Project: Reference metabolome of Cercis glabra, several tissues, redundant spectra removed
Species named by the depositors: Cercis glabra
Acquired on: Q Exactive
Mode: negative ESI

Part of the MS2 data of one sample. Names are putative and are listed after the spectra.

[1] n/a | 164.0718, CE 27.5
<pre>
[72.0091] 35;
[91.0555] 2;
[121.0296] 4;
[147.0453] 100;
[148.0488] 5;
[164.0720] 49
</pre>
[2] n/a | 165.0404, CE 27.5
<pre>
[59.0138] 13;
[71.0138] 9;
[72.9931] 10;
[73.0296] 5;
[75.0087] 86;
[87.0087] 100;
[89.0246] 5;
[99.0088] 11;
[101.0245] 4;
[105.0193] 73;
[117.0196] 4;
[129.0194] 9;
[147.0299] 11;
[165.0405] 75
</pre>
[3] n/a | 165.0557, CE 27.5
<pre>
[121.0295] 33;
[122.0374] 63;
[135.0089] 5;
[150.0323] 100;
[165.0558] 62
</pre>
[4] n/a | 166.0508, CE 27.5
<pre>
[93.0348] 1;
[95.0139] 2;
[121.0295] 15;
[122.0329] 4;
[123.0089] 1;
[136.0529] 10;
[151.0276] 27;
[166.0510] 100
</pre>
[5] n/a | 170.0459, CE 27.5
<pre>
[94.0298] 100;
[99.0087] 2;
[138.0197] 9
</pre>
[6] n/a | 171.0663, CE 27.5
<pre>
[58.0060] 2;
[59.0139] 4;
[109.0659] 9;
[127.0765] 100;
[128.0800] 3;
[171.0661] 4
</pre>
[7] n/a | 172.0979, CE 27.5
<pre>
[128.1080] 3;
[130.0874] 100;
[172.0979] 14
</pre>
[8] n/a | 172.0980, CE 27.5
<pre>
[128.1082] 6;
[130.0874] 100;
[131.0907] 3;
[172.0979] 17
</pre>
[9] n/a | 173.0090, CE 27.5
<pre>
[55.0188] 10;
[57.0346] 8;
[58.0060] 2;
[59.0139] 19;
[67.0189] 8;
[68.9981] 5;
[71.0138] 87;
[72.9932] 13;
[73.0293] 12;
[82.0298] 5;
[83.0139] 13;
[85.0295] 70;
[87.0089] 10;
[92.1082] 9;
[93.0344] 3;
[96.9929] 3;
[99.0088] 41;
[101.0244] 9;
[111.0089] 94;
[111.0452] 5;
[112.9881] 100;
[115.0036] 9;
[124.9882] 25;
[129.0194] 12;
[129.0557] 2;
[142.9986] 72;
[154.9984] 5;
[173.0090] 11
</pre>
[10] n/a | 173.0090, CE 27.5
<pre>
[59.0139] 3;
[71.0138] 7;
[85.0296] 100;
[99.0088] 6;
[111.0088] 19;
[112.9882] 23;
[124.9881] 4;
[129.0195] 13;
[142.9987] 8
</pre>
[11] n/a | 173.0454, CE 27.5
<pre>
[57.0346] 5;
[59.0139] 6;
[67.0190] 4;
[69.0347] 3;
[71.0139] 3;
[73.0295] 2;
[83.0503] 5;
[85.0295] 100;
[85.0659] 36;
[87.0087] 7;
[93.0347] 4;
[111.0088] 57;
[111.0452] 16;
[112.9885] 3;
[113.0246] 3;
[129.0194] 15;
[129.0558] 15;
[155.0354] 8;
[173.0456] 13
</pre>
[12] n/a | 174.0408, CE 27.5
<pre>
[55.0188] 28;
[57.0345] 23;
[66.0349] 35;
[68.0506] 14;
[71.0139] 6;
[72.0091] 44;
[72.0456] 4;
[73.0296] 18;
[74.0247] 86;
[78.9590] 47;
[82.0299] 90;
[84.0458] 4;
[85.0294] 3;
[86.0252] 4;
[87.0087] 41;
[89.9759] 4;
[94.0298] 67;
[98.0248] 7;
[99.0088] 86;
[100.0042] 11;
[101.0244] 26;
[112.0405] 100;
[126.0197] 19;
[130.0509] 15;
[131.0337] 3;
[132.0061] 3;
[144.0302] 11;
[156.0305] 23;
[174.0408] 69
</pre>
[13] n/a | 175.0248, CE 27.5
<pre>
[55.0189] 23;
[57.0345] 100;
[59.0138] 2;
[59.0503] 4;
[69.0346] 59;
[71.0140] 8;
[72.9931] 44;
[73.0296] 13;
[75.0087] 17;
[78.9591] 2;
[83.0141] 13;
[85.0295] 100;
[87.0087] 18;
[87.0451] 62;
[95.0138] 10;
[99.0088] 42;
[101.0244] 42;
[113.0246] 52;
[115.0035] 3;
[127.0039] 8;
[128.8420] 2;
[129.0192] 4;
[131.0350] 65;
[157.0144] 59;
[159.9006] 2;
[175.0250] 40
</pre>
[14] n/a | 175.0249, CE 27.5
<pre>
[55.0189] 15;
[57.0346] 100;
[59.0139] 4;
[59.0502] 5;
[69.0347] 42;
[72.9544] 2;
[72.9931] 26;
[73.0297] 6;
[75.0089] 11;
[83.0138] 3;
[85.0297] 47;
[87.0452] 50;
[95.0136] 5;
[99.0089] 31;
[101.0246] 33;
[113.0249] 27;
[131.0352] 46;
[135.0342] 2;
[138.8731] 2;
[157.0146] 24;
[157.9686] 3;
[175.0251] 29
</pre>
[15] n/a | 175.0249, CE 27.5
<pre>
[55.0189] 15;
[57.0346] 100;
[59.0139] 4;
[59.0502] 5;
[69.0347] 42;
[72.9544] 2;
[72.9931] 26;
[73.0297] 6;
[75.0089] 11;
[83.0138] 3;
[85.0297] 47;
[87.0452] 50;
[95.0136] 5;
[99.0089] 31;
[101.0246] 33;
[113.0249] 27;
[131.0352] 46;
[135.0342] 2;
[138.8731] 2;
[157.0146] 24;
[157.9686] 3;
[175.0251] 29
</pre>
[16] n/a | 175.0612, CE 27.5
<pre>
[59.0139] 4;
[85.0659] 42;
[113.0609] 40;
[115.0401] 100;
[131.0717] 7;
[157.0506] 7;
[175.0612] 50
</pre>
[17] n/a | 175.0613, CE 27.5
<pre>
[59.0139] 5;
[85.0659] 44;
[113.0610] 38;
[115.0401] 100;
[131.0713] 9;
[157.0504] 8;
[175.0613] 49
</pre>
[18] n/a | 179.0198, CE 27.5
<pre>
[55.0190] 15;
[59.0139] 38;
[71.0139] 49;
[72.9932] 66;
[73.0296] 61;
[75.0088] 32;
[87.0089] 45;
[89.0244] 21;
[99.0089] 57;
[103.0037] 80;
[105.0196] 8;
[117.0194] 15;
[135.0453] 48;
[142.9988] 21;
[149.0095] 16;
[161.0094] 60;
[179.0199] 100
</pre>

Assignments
1 (164.0718): Phenylalanine, C9H11NO2, [M-H]-, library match (level 2). SMILES NC(Cc1ccccc1)C(=O)O. (Carboxylic acids and derivatives).
Assigned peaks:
  72.0091 = C2H2NO2- (loss of C7H8)
  91.0555 = C7H7- (*Cc1ccccc1)
  121.0296 = C7H5O2- (loss of C2H5N)
  147.0453 = C9H7O2- (loss of NH3)
  164.0720 = precursor
2 (165.0404): Composition C5H9O6-; not identified further. Likely class: Organooxygen compounds. (p = 1.00).
Assigned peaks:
  59.0138 = C2H3O2-
  71.0138 = C3H3O2- (loss of C2H6O4)
  72.9931 = C2HO3- (loss of C3H8O3)
  73.0296 = C3H5O2- (loss of C2H4O4)
  75.0087 = C2H3O3- (loss of C3H6O3)
  87.0087 = C3H3O3- (loss of C2H6O3)
  89.0246 = C3H5O3- (loss of C2H4O3)
  99.0088 = C4H3O3- (loss of CH6O3)
  105.0193 = C3H5O4- (loss of C2H4O2)
  117.0196 = C4H5O4- (loss of CH4O2)
  129.0194 = C5H5O4- (loss of 2 H2O)
  147.0299 = C5H7O5- (loss of H2O)
  165.0405 = precursor
3 (165.0557): Composition C9H9O3-; not identified further. Likely class: Phenols. (p = 1.00).
Assigned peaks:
  121.0295 = C7H5O2- (loss of C2H4O)
  122.0374 = C7H6O2-•
  150.0323 = C8H6O3-•
  165.0558 = precursor
4 (166.0508): Likely formula C8H9NO3 ([M-H]-, ion C8H8NO3-). Likely class: Phenols. (p = 0.99).
Possible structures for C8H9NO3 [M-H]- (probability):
  4-ethyl-2-nitrophenol, CCc1ccc(O)c([N+](=O)[O-])c1: 0.16
  something else: 0.84
Assigned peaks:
  95.0139 = C5H3O2- (loss of C3H5NO)
  121.0295 = C7H5O2- (loss of CH3NO)
  151.0276 = C7H5NO3-•
  166.0510 = precursor
5 (170.0459): Likely formula C7H9NO4 ([M-H]-, ion C7H8NO4-). (p = 0.97).
Possible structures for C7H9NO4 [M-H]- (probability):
  COC(=O)C1=C(O)CCNC1=O: 0.32
  3-(3-methoxy-1,2-oxazol-5-yl)propanoic acid, COc1cc(CCC(=O)O)on1: 0.06
  5-hydroxy-4-(methoxymethyl)-1H-pyrrole-3-carboxylic acid, COCc1c(C(=O)O)c[nH]c1O: 0.04
  4-isocyano-5-methoxy-5-oxopentanoic acid, [C-]#[N+]C(CCC(=O)O)C(=O)OC: 0.03
  something else: 0.55
Assigned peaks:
  94.0298 = C5H4NO- (loss of C2H4O3)
  138.0197 = C6H4NO3- (loss of CH4O)
6 (171.0663): Likely formula C8H12O4 ([M-H]-, ion C8H11O4-).
Possible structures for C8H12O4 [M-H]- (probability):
  1,2-Cyclohexanedicarboxylic acid, O=C(O)C1CCCCC1C(=O)O: 0.11
  something else: 0.89
Assigned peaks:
  109.0659 = C7H9O- (loss of CH2O3)
  127.0765 = C7H11O2- (loss of CO2)
  171.0661 = precursor
7 (172.0979): Composition C8H14NO3-; not identified further. Likely class: Carboxylic acids and derivatives.
Assigned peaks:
  130.0874 = C6H12NO2- (loss of C2H2O)
  172.0979 = precursor
8 (172.0980): Composition C8H14NO3-; not identified further. Likely class: Carboxylic acids and derivatives. (p = 1.00).
Assigned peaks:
  128.1082 = C7H14NO- (loss of CO2)
  130.0874 = C6H12NO2- (loss of C2H2O)
  172.0979 = precursor
9 (173.0090): Composition C6H5O6-; not identified further.
Assigned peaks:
  55.0188 = C3H3O-
  57.0346 = C3H5O-
  59.0139 = C2H3O2-
  67.0189 = C4H3O-
  68.9981 = C3HO2-
  71.0138 = C3H3O2-
  72.9932 = C2HO3-
  73.0293 = C3H5O2- (loss of C3O4)
  83.0139 = C4H3O2- (loss of C2H2O4)
  85.0295 = C4H5O2- (loss of C2O4)
  87.0089 = C3H3O3- (loss of C3H2O3)
  99.0088 = C4H3O3- (loss of C2H2O3)
  101.0244 = C4H5O3- (loss of C2O3)
  111.0089 = C5H3O3- (loss of CH2O3)
  112.9881 = C4HO4- (loss of C2H4O2)
  115.0036 = C4H3O4- (loss of C2H2O2)
  129.0194 = C5H5O4- (loss of CO2)
  142.9986 = C5H3O5- (loss of CH2O)
  173.0090 = precursor
10 (173.0090): Composition C6H5O6-; not identified further.
Assigned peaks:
  71.0138 = C3H3O2-
  85.0296 = C4H5O2- (loss of C2O4)
  99.0088 = C4H3O3- (loss of C2H2O3)
  111.0088 = C5H3O3- (loss of CH2O3)
  112.9882 = C4HO4- (loss of C2H4O2)
  129.0195 = C5H5O4- (loss of CO2)
  142.9987 = C5H3O5- (loss of CH2O)
11 (173.0454): Likely formula C7H10O5 ([M-H]-, ion C7H9O5-).
Assigned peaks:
  57.0346 = C3H5O-
  59.0139 = C2H3O2-
  83.0503 = C5H7O- (loss of C2H2O4)
  85.0295 = C4H5O2- (loss of C3H4O3)
  85.0659 = C5H9O- (loss of C2O4)
  87.0087 = C3H3O3- (loss of C4H6O2)
  93.0347 = C6H5O- (loss of CH4O4)
  111.0088 = C5H3O3- (loss of C2H6O2)
  111.0452 = C6H7O2- (loss of CH2O3)
  129.0194 = C5H5O4- (loss of C2H4O)
  129.0558 = C6H9O3- (loss of CO2)
  155.0354 = C7H7O4- (loss of H2O)
  173.0456 = precursor
12 (174.0408): Composition C6H8NO5-; not identified further. (p = 1.00).
Assigned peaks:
  55.0188 = C3H3O-
  57.0345 = C3H5O-
  66.0349 = C4H4N-
  68.0506 = C4H6N-
  71.0139 = C3H3O2-
  72.0091 = C2H2NO2-
  72.0456 = C3H6NO-
  73.0296 = C3H5O2-
  74.0247 = C2H4NO2-
  82.0299 = C4H4NO- (loss of C2H4O4)
  84.0458 = C4H6NO- (loss of C2H2O4)
  87.0087 = C3H3O3- (loss of C3H5NO2)
  94.0298 = C5H4NO- (loss of CH4O4)
  98.0248 = C4H4NO2- (loss of C2H4O3)
  99.0088 = C4H3O3- (loss of C2H5NO2)
  100.0042 = C3H2NO3- (loss of C3H6O2)
  101.0244 = C4H5O3- (loss of C2H3NO2)
  112.0405 = C5H6NO2- (loss of CH2O3)
  126.0197 = C5H4NO3- (loss of CH4O2)
  130.0509 = C5H8NO3- (loss of CO2)
  144.0302 = C5H6NO4- (loss of CH2O)
  156.0305 = C6H6NO4- (loss of H2O)
  174.0408 = precursor
13 (175.0248): Likely formula C6H8O6 ([M-H]-, ion C6H7O6-).
Assigned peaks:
  55.0189 = C3H3O-
  57.0345 = C3H5O-
  59.0503 = C3H7O-
  69.0346 = C4H5O-
  71.0140 = C3H3O2-
  72.9931 = C2HO3-
  73.0296 = C3H5O2-
  75.0087 = C2H3O3-
  83.0141 = C4H3O2- (loss of C2H4O4)
  85.0295 = C4H5O2- (loss of C2H2O4)
  87.0087 = C3H3O3- (loss of C3H4O3)
  87.0451 = C4H7O2- (loss of C2O4)
  95.0138 = C5H3O2- (loss of CH4O4)
  99.0088 = C4H3O3- (loss of C2H4O3)
  101.0244 = C4H5O3- (loss of C2H2O3)
  113.0246 = C5H5O3- (loss of CH2O3)
  127.0039 = C5H3O4- (loss of CH4O2)
  129.0192 = C5H5O4- (loss of CH2O2)
  131.0350 = C5H7O4- (loss of CO2)
  157.0144 = C6H5O5- (loss of H2O)
  175.0250 = precursor
14 (175.0249): Level 3: related to the [M-H]- ion of 2-Hydroxyglutaric acid, O=C(O)CCC(O)C(=O)O, with +CO (+27.9949 Da). Likely C6H8O6, observed as [M-H]-. Treat the relationship as a lead only.
Assigned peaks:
  55.0189 = C3H3O-
  57.0346 = C3H5O-
  59.0502 = C3H7O-
  69.0347 = C4H5O-
  72.9931 = C2HO3-
  83.0138 = C4H3O2- (loss of C2H4O4)
  85.0297 = C4H5O2- (loss of C2H2O4)
  87.0452 = C4H7O2- (loss of C2O4)
  101.0246 = C4H5O3- (loss of C2H2O3)
  113.0249 = C5H5O3- (loss of CH2O3)
  131.0352 = C5H7O4- (loss of CO2)
  157.0146 = C6H5O5- (loss of H2O)
  175.0251 = precursor
15 (175.0249): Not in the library, but it fragments like 2-Hydroxyglutaric acid (O=C(O)CCC(O)C(=O)O) offset by +27.9949 = +CO. Ion C6H7O6-, neutral C6H8O6. The formula is firmer than the structure.
Assigned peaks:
  55.0189 = C3H3O-
  57.0346 = C3H5O-
  59.0502 = C3H7O-
  69.0347 = C4H5O-
  72.9931 = C2HO3-
  83.0138 = C4H3O2- (loss of C2H4O4)
  85.0297 = C4H5O2- (loss of C2H2O4)
  87.0452 = C4H7O2- (loss of C2O4)
  101.0246 = C4H5O3- (loss of C2H2O3)
  113.0249 = C5H5O3- (loss of CH2O3)
  131.0352 = C5H7O4- (loss of CO2)
  157.0146 = C6H5O5- (loss of H2O)
  175.0251 = precursor
16 (175.0612): Neutral formula C7H12O5 ([M-H]-); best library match 2-Isopropylmalic acid, SMILES CC(C)C(O)(CC(=O)O)C(=O)O. Class: Lipids and lipid-like molecules > Fatty Acyls.
Assigned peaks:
  59.0139 = C2H3O2- acetate or sugar cross-ring ion
  85.0659 = C5H9O- (loss of C2H2O4)
  113.0609 = C6H9O2- (loss of CH2O3)
  115.0401 = C5H7O3- (*C(O)(C(=O)O)C(C)C)
  131.0717 = C6H11O3- (loss of CO2)
  157.0506 = C7H9O4- (loss of H2O)
  175.0612 = precursor
17 (175.0613): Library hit: 2-Isopropylmalic acid; C7H12O5; [M-H]-; CC(C)C(O)(CC(=O)O)C(=O)O. Belongs to Lipids and lipid-like molecules > Fatty Acyls.
Assigned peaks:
  59.0139 = C2H3O2- acetate or sugar cross-ring ion
  85.0659 = C5H9O- (loss of C2H2O4)
  113.0610 = C6H9O2- (loss of CH2O3)
  115.0401 = C5H7O3- (*C(O)(C(=O)O)C(C)C)
  131.0713 = C6H11O3- (loss of CO2)
  157.0504 = C7H9O4- (loss of H2O)
  175.0613 = precursor
18 (179.0198): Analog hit: sorbosonic acid | O=C(O)C(=O)C(O)C(O)C(O)CO | [M-H]- | delta -14.0157 | -CH2. Formula C5H8O7, [M-H]-. Likely change: one CH2 fewer (demethylated form or lower homolog). The link is tentative.
Assigned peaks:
  55.0190 = C3H3O-
  59.0139 = C2H3O2-
  71.0139 = C3H3O2-
  72.9932 = C2HO3-
  73.0296 = C3H5O2-
  75.0088 = C2H3O3-
  87.0089 = C3H3O3- (loss of C2H4O4)
  89.0244 = C3H5O3- (loss of C2H2O4)
  99.0089 = C4H3O3- (loss of CH4O4)
  103.0037 = C3H3O4- (loss of C2H4O3)
  105.0196 = C3H5O4- (loss of C2H2O3)
  117.0194 = C4H5O4- (loss of CH2O3)
  142.9988 = C5H3O5- (loss of 2 H2O)
  179.0199 = precursor
